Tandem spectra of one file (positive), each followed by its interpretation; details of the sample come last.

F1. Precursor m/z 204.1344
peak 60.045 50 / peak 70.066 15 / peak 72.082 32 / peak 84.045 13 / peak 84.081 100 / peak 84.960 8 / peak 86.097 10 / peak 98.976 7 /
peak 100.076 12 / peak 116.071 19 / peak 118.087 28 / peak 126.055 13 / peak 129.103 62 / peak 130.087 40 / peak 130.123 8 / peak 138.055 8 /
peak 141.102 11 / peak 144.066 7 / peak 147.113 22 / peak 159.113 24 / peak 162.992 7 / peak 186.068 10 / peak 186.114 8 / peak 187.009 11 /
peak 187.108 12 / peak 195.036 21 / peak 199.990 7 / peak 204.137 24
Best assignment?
C8H18N3O3+; most likely C8H17N3O3 as [M+H]+. No structure assigned. (p = 0.82). tR 0.3 min.
Annotated peaks: 204.137 C8H18N3O3+ precursor; 187.108 C8H15N2O3+ loss of NH3; 159.113 C7H15N2O2+ loss of CH3NO; 147.113 C6H15N2O2+ loss of C2H3NO; 144.066 C6H10NO3+ loss of C2H8N2; 141.102 C7H13N2O+ loss of CH5NO2; 130.123 C7H16NO+ loss of CH2N2O2; 130.087 C6H12NO2+ loss of C2H6N2O; 129.103 C6H13N2O+ loss of C2H5NO2; 126.055 C6H8NO2+ loss of C2H10N2O; 118.087 C5H12NO2+ loss of C3H6N2O; 116.071 C5H10NO2+ loss of C3H8N2O; 100.076 C5H10NO+ loss of C3H8N2O2; 86.097 C5H12N+ loss of C3H6N2O3; 84.081 C5H10N+ loss of C3H8N2O3; 84.045 C4H6NO+ loss of C4H12N2O2; 72.082 C4H10N+ loss of C4H8N2O3; 70.066 C4H8N+ loss of C4H10N2O3; 60.045 C2H6NO+ loss of C6H12N2O2
Ranked candidates for C8H17N3O3 [M+H]+: GK dipeptide, NCCCCC(NC(=O)CN)C(=O)O 0.21; none of these 0.79

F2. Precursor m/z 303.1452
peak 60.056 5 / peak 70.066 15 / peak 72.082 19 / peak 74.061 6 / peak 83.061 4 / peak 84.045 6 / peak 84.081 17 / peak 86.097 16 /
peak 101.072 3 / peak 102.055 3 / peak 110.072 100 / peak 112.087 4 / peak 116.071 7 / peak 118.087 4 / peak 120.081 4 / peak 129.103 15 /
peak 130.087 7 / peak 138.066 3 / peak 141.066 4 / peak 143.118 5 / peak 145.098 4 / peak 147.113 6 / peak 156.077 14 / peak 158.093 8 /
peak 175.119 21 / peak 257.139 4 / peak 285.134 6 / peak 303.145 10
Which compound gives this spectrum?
C15H19N4O3+; most likely C15H18N4O3 as [M+H]+. No structure assigned. (p = 0.90). tR 0.4 min.
Annotated peaks: 303.145 C15H19N4O3+ precursor; 158.093 C6H12N3O2+ loss of C9H7NO; 156.077 C6H10N3O2+ loss of C9H9NO; 143.118 C7H15N2O+ loss of C8H4N2O2; 141.066 C6H9N2O2+ loss of C9H10N2O; 130.087 C6H12NO2+ loss of C9H7N3O; 129.103 C6H13N2O+ loss of C9H6N2O2; 120.081 C8H10N+ loss of C7H9N3O3; 116.071 C5H10NO2+ loss of C10H9N3O; 110.072 C5H8N3+ loss of C10H11NO3; 86.097 C5H12N+; 84.081 C5H10N+; 84.045 C4H6NO+; 74.061 C3H8NO+; 72.082 C4H10N+; 70.066 C4H8N+
Ranked candidates for C15H18N4O3 [M+H]+: Histidinyl-Phenylalanine, NC(Cc1cnc[nH]1)C(=O)NC(Cc1ccccc1)C(=O)O 0.17; Phe-his, NC(Cc1ccccc1)C(=O)NC(Cc1cnc[nH]1)C(=O)O 0.06; none of these 0.77

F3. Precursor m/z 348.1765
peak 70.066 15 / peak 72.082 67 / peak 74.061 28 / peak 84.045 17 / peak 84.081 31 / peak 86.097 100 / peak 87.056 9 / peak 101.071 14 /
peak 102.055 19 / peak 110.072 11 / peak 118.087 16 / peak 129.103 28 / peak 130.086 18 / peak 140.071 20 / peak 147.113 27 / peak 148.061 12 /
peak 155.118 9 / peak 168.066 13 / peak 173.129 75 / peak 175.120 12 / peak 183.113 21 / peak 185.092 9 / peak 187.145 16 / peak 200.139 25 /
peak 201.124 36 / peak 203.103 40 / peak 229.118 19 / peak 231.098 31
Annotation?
C14H26N3O7+; most likely C14H25N3O7 as [M+H]+. No structure assigned. (p = 0.97). tR 0.5 min.
Annotated peaks: 231.098 C9H15N2O5+ loss of C5H11NO2; 229.118 C10H17N2O4+ loss of C4H9NO3; 203.103 C8H15N2O4+ loss of C6H11NO3; 201.124 C9H17N2O3+ loss of C5H9NO4; 200.139 C9H18N3O2+ loss of C5H8O5; 187.145 C9H19N2O2+ loss of C5H7NO5; 185.092 C8H13N2O3+ loss of C6H13NO4; 183.113 C9H15N2O2+ loss of C5H11NO5; 173.129 C8H17N2O2+ loss of C6H9NO5; 168.066 C8H10NO3+ loss of C6H16N2O4; 155.118 C8H15N2O+ loss of C6H11NO6; 148.061 C5H10NO4+; 147.113 C6H15N2O2+; 140.071 C7H10NO2+; 130.086 C6H12NO2+; 129.103 C6H13N2O+; 118.087 C5H12NO2+; 110.072 C5H8N3+; 102.055 C4H8NO2+; 101.071 C4H9N2O+; 87.056 C3H7N2O+; 86.097 C5H12N+; 84.081 C5H10N+; 84.045 C4H6NO+; 74.061 C3H8NO+; 72.082 C4H10N+; 70.066 C4H8N+
Ranked candidates for C14H25N3O7 [M+H]+: Leu-Ser-Glu, CC(C)CC(N)C(=O)NC(CO)C(=O)NC(CCC(=O)O)C(=O)O 0.14; none of these 0.86

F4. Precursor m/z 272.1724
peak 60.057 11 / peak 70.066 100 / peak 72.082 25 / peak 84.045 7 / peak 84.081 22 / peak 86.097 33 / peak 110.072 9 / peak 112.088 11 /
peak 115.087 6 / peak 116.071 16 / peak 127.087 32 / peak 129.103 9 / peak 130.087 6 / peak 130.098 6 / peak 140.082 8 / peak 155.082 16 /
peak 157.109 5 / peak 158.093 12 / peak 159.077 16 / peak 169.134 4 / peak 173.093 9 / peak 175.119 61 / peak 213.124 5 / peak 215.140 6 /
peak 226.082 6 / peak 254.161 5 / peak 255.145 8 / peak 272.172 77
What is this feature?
C11H22N5O3+; most likely C11H21N5O3 as [M+H]+. No structure assigned. Class: Carboxylic acids and derivatives. (p = 0.97). tR 0.5 min.
Annotated peaks: 272.172 C11H22N5O3+ precursor; 255.145 C11H19N4O3+ loss of NH3; 254.161 C11H20N5O2+ loss of H2O; 215.140 C10H19N2O3+ loss of CH3N3; 213.124 C10H17N2O3+ loss of CH5N3; 175.119 C6H15N4O2+ loss of C5H7NO; 173.093 C7H13N2O3+ loss of C4H9N3; 169.134 C9H17N2O+ loss of C2H5N3O2; 159.077 C6H11N2O3+ loss of C5H11N3; 158.093 C6H12N3O2+ loss of C5H10N2O; 157.109 C6H13N4O+ loss of C5H9NO2; 155.082 C7H11N2O2+ loss of C4H11N3O; 140.082 C6H10N3O+ loss of C5H12N2O2; 130.098 C5H12N3O+ loss of C6H10N2O2; 130.087 C6H12NO2+ loss of C5H10N4O; 129.103 C6H13N2O+ loss of C5H9N3O2; 127.087 C6H11N2O+ loss of C5H11N3O2; 116.071 C5H10NO2+ loss of C6H12N4O; 115.087 C5H11N2O+ loss of C6H11N3O2; 112.088 C5H10N3+ loss of C6H12N2O3; 110.072 C5H8N3+ loss of C6H14N2O3; 86.097 C5H12N+ loss of C6H10N4O3; 84.081 C5H10N+ loss of C6H12N4O3; 84.045 C4H6NO+ loss of C7H16N4O2; 72.082 C4H10N+; 70.066 C4H8N+
Ranked candidates for C11H21N5O3 [M+H]+: NC(N)=NCCCC(N)C(=O)N1CCCC1C(=O)O 0.08; Prolylarginine, N=C(N)NCCCC(NC(=O)C1CCCN1)C(=O)O 0.04; none of these 0.88

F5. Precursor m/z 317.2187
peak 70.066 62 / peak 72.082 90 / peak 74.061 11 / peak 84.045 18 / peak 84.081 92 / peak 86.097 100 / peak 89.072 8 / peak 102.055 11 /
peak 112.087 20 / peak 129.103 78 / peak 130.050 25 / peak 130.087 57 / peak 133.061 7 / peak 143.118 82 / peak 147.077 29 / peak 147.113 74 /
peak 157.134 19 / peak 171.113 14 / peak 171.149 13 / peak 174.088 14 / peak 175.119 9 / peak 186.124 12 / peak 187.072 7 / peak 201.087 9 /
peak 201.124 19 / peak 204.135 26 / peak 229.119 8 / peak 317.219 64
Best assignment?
Level 3: related to the [M+H]+ ion of leucylvalyllysine, CC(C)CC(N)C(=O)NC(C(=O)NC(CCCCN)C(=O)O)C(C)C, with -C3H6 (-42.0470 Da). (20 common, 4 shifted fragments) That gives C14H28N4O4 ([M+H]+). The scaffold is a hypothesis. tR 0.4 min.
Annotated peaks: 317.219 C14H29N4O4+ precursor; 204.135 C8H18N3O3+ loss of C6H11NO; 186.124 C8H16N3O2+ loss of C6H13NO2; 171.113 C8H15N2O2+ loss of C6H14N2O2; 147.113 C6H15N2O2+ loss of C8H14N2O2; 147.077 C5H11N2O3+ loss of C9H18N2O; 143.118 C7H15N2O+ loss of C7H14N2O3; 133.061 C4H9N2O3+ loss of C10H20N2O; 130.087 C6H12NO2+ loss of C8H17N3O2; 130.050 C5H8NO3+ loss of C9H21N3O; 129.103 C6H13N2O+ loss of C8H16N2O3; 102.055 C4H8NO2+; 86.097 C5H12N+; 84.081 C5H10N+; 84.045 C4H6NO+; 72.082 C4H10N+; 70.066 C4H8N+

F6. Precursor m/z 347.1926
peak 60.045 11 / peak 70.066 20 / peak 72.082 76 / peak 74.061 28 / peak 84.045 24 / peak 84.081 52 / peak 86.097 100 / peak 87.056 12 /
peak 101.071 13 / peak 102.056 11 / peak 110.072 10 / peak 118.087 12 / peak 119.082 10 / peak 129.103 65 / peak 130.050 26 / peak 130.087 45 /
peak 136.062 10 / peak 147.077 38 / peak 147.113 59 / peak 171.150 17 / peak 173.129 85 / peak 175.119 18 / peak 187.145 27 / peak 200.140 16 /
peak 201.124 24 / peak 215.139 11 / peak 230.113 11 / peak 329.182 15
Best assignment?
C14H27N4O6+; most likely C14H26N4O6 as [M+H]+. No structure assigned. (p = 0.97). tR 0.4 min.
Annotated peaks: 329.182 C14H25N4O5+ loss of H2O; 230.113 C9H16N3O4+ loss of C5H11NO2; 215.139 C10H19N2O3+ loss of C4H8N2O3; 201.124 C9H17N2O3+ loss of C5H10N2O3; 200.140 C9H18N3O2+ loss of C5H9NO4; 187.145 C9H19N2O2+ loss of C5H8N2O4; 175.119 C6H15N4O2+ loss of C8H12O4; 173.129 C8H17N2O2+ loss of C6H10N2O4; 171.150 C9H19N2O+ loss of C5H8N2O5; 147.113 C6H15N2O2+; 147.077 C5H11N2O3+; 130.087 C6H12NO2+; 130.050 C5H8NO3+; 129.103 C6H13N2O+; 119.082 C4H11N2O2+; 118.087 C5H12NO2+; 110.072 C5H8N3+; 102.056 C4H8NO2+; 101.071 C4H9N2O+; 87.056 C3H7N2O+; 86.097 C5H12N+; 84.081 C5H10N+; 84.045 C4H6NO+; 74.061 C3H8NO+; 72.082 C4H10N+; 70.066 C4H8N+; 60.045 C2H6NO+

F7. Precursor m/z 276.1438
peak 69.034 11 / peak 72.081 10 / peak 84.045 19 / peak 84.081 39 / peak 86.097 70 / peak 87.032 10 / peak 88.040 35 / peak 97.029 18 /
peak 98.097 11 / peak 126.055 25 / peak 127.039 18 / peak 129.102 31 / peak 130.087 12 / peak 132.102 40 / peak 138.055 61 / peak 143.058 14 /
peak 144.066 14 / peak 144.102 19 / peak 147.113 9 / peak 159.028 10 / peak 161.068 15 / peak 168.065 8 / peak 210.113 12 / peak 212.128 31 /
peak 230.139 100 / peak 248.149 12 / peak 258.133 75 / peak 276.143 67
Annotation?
Composition C12H22NO6+; not identified further. (p = 1.00). tR 0.4 min.
Annotated peaks: 276.143 C12H22NO6+ precursor; 258.133 C12H20NO5+ loss of H2O; 248.149 C11H22NO5+ loss of CO; 230.139 C11H20NO4+ loss of CH2O2; 212.128 C11H18NO3+ loss of CH2O2 + H2O; 210.113 C11H16NO3+ loss of CH6O3; 144.102 C7H14NO2+ loss of C5H8O4; 144.066 C6H10NO3+ loss of C6H12O3; 138.055 C7H8NO2+ loss of C5H14O4; 132.102 C6H14NO2+ loss of C6H8O4; 130.087 C6H12NO2+ loss of C6H10O4; 127.039 C6H7O3+ loss of C6H15NO3; 126.055 C6H8NO2+ loss of C6H14O4; 98.097 C6H12N+ loss of C6H10O6; 97.029 C5H5O2+ loss of C7H17NO4; 88.040 C3H6NO2+ loss of C9H16O4; 86.097 C5H12N+ loss of C7H10O6; 84.081 C5H10N+ loss of C7H12O6; 84.045 C4H6NO+ loss of C8H16O5; 72.081 C4H10N+; 69.034 C4H5O+

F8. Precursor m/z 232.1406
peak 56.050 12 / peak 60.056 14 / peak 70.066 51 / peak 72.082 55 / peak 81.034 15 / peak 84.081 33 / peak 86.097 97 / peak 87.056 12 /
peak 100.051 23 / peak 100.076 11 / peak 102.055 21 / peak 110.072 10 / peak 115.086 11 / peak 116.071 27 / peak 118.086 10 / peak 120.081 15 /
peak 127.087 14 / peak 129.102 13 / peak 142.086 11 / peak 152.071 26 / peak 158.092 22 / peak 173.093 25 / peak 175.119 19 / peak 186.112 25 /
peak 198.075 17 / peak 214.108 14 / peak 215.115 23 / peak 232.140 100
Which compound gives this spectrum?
C8H18N5O3+; most likely C8H17N5O3 as [M+H]+. No structure assigned. Class: Carboxylic acids and derivatives. (p = 0.88). tR 0.4 min.
Annotated peaks: 232.140 C8H18N5O3+ precursor; 215.115 C8H15N4O3+ loss of NH3; 175.119 C6H15N4O2+ loss of C2H3NO; 173.093 C7H13N2O3+ loss of CH5N3; 158.092 C6H12N3O2+ loss of C2H6N2O; 129.102 C6H13N2O+ loss of C2H5N3O2; 127.087 C6H11N2O+ loss of C2H7N3O2; 118.086 C5H12NO2+ loss of C3H6N4O; 116.071 C5H10NO2+ loss of C3H8N4O; 115.086 C5H11N2O+ loss of C3H7N3O2; 110.072 C5H8N3+ loss of C3H10N2O3; 102.055 C4H8NO2+ loss of C4H10N4O; 100.076 C5H10NO+ loss of C3H8N4O2; 100.051 C3H6N3O+ loss of C5H12N2O2; 87.056 C3H7N2O+ loss of C5H11N3O2; 86.097 C5H12N+ loss of C3H6N4O3; 84.081 C5H10N+ loss of C3H8N4O3; 81.034 C5H5O+ loss of C3H13N5O2; 72.082 C4H10N+ loss of C4H8N4O3; 70.066 C4H8N+ loss of C4H10N4O3; 56.050 C3H6N+ loss of C5H12N4O3
Ranked candidates for C8H17N5O3 [M+H]+: Gly-Arg, N=C(N)NCCCC(NC(=O)CN)C(=O)O 0.33; Arginylglycine, N=C(N)NCCCC(N)C(=O)NCC(=O)O 0.07; none of these 0.60

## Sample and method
Organism or sample type: Rattus norvegicus
Mass spectrometer: Q Exactive
Time: time point 4
Sleep: ad libitum
Method: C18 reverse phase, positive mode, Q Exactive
Latitude and longitude as deposited: 42.06 N, 87.67 W
Strain: Sprague Dawley
Material: feces
Treatment: control diet
Extract: methanol-water methanol-water (1:1)
Data set: ONR Primary - Stool and Plasma
Accession: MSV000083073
